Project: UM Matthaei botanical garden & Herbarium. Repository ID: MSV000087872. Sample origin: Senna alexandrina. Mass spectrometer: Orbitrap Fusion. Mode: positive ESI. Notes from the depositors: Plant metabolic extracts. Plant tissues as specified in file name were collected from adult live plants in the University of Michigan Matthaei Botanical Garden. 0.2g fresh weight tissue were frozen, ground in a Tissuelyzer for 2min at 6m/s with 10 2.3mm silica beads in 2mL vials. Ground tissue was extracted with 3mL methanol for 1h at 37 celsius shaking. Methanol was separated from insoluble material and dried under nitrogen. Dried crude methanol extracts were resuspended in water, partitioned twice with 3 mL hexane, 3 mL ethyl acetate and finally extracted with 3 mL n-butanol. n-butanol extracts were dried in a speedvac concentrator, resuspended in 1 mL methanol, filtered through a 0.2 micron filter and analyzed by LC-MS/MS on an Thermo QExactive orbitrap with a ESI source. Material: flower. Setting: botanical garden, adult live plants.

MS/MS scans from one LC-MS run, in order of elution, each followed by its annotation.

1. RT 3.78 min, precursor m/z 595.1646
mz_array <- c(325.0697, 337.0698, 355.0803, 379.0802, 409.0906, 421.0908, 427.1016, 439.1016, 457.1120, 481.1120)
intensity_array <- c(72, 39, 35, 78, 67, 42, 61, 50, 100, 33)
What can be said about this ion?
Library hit: Vicenin 2; C27H30O15; [M+H]+; O=c1cc(-c2ccc(O)cc2)oc2c(C3OC(CO)C(O)C(O)C3O)c(O)c(C3OC(CO)C(O)C(O)C3O)c(O)c12.

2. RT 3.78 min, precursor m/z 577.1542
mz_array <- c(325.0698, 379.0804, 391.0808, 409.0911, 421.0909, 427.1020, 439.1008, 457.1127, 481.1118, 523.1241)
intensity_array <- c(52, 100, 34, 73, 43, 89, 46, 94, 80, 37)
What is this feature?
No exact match. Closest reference: 5,7-dihydroxy-3-(4-hydroxyphenyl)-6,8-bis[3,4,5-trihydroxy-6-(hydroxymethyl)oxan-2-yl]chromen-4-one, O=c1c(-c2ccc(O)cc2)coc2c(C3OC(CO)C(O)C(O)C3O)c(O)c(C3OC(CO)C(O)C(O)C3O)c(O)c12 ([M+H]+ 595.1657), shifted by -18.0106 (-H2O). That gives C27H29O14+. The formula is firmer than the structure.

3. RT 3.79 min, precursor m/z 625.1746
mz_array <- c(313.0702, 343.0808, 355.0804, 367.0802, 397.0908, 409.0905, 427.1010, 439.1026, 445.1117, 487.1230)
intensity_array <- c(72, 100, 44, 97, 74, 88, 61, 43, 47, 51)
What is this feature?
The ion is C28H33O16+. (p = 1.00)

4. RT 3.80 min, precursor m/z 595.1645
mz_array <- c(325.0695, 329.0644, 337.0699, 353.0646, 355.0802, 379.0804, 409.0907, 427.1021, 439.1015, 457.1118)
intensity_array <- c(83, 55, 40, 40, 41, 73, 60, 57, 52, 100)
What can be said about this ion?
Formula C27H30O15, ion [M+H]+. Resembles Vicenin 2 (O=c1cc(-c2ccc(O)cc2)oc2c(C3OC(CO)C(O)C(O)C3O)c(O)c(C3OC(CO)C(O)C(O)C3O)c(O)c12) but not peak for peak; possibly an isomer.

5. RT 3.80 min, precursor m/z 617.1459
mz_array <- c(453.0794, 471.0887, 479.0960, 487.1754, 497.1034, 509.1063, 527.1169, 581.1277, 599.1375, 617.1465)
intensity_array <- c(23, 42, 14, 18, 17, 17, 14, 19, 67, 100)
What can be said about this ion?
C27H30NaO15+; most likely C27H30O15 as [M+Na]+. No structure assigned. (p = 0.98).
Possible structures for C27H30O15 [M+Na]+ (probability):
  CC1OC(Oc2cc(-c3cc(=O)c4c(O)c(C5OC(CO)C(O)C(O)C5O)c(O)cc4o3)ccc2O)C(O)C(O)C1O (in silico) 0.16
  something else 0.84

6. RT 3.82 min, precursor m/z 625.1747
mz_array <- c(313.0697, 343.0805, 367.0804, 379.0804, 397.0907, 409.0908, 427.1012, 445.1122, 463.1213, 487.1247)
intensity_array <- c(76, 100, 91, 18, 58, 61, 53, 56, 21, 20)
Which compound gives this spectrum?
The ion is C28H33O16+. (p = 1.00)

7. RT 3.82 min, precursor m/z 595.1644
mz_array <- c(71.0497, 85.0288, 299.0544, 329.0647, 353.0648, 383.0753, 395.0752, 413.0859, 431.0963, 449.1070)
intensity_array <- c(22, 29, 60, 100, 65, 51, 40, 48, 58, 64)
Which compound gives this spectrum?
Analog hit: Neoeriocitrin | CC1OC(OC2C(Oc3cc(O)c4c(c3)OC(c3ccc(O)c(O)c3)CC4=O)OC(CO)C(O)C2O)C(O)C(O)C1O | [M+H-H2O]+ | delta +15.9949 | +O. That gives C27H31O15+. Likely change: an extra oxygen (hydroxylated or oxidized form). Treat the relationship as a lead only.

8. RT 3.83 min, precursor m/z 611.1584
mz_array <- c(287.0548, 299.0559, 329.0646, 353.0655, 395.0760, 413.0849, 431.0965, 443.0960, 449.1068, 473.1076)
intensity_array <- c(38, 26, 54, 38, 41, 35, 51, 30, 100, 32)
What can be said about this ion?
The ion is C27H31O16+. (p = 0.99)

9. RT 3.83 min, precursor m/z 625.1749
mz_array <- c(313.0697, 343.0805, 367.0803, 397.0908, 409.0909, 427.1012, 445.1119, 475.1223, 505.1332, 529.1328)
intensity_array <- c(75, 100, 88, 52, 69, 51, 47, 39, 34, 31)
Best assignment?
The ion is C28H33O16+. (p = 1.00)

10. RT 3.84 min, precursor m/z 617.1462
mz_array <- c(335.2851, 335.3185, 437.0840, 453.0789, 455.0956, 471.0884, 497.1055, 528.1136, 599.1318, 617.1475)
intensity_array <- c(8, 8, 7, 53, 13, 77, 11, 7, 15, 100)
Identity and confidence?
The ion is C27H30NaO15+. (p = 1.00)

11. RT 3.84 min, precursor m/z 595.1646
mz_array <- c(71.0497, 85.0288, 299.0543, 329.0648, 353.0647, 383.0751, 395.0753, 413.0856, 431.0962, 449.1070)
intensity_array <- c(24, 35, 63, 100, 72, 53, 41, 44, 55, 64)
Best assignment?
The ion is C27H31O15+. (p = 1.00)

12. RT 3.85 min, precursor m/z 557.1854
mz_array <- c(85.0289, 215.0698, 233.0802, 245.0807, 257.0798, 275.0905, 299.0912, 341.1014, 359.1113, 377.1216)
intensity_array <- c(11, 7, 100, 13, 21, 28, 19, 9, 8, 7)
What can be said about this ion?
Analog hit: Torachrysone 8-O-|A-D-glucoside | COc1cc(OC2OC(COC3OC(CO)C(O)C(O)C3O)C(O)C(O)C2O)c2c(O)c(C(C)=O)c(C)cc2c1 | [M+H]+ | delta -14.0157 | -CH2. Ion C25H33O14+, neutral C25H32O14. The scaffold is a hypothesis.

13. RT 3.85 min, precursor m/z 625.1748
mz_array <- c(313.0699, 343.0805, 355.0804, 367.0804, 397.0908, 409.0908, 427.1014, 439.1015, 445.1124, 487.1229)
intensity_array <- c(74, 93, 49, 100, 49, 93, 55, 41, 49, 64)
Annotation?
The ion is C28H33O16+. (p = 1.00)

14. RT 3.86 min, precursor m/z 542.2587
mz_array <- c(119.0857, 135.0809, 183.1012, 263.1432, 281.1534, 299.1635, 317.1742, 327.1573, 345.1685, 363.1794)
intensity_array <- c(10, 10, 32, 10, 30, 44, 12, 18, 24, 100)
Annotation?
C26H40NO11+; most likely C26H36O11 as [M+NH4]+. No structure assigned. (p = 0.99)

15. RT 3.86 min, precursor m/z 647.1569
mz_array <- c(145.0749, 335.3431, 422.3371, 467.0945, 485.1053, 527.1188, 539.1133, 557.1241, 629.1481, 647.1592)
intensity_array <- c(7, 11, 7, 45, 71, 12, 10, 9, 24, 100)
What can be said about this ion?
C28H32NaO16+; most likely C28H32O16 as [M+Na]+. No structure assigned. Another ion of the same compound would help confirm this. (p = 0.92)

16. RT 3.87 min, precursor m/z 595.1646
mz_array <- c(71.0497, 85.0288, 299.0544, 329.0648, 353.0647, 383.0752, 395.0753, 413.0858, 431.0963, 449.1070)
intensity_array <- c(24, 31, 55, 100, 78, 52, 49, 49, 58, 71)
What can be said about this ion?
The ion is C27H31O15+. (p = 1.00)

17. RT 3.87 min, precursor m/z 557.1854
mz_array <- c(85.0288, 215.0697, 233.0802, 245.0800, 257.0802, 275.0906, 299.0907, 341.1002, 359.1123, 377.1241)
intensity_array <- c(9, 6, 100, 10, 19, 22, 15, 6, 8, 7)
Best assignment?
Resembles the [M+H]+ spectrum of Torachrysone 8-O-|A-D-glucoside (COc1cc(OC2OC(COC3OC(CO)C(O)C(O)C3O)C(O)C(O)C2O)c2c(O)c(C(C)=O)c(C)cc2c1, m/z 571.2021); the precursor differs by -CH2. Formula C25H32O14, [M+H]+. Suggests one CH2 fewer (demethylated form or lower homolog). The scaffold is a hypothesis.

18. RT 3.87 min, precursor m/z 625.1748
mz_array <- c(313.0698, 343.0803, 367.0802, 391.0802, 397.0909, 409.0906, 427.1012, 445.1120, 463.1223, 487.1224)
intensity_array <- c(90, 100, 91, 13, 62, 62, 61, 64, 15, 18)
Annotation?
The ion is C28H33O16+. (p = 1.00)

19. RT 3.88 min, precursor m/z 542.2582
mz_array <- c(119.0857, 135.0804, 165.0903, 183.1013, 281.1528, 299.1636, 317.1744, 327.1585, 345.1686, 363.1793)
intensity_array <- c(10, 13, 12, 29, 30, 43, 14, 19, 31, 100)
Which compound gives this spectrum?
C26H40NO11+; most likely C26H36O11 as [M+NH4]+. No structure assigned. (p = 0.99)

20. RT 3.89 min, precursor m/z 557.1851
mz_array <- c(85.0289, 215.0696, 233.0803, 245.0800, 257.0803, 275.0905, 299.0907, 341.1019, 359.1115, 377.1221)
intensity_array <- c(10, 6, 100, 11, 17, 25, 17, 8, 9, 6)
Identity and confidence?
Level 3: related to the [M+H]+ ion of Torachrysone 8-O-|A-D-glucoside, COc1cc(OC2OC(COC3OC(CO)C(O)C(O)C3O)C(O)C(O)C2O)c2c(O)c(C(C)=O)c(C)cc2c1, with -CH2 (-14.0157 Da). Likely C25H32O14, observed as [M+H]+. Probably one CH2 fewer (demethylated form or lower homolog); the site is not known. The scaffold is a hypothesis.
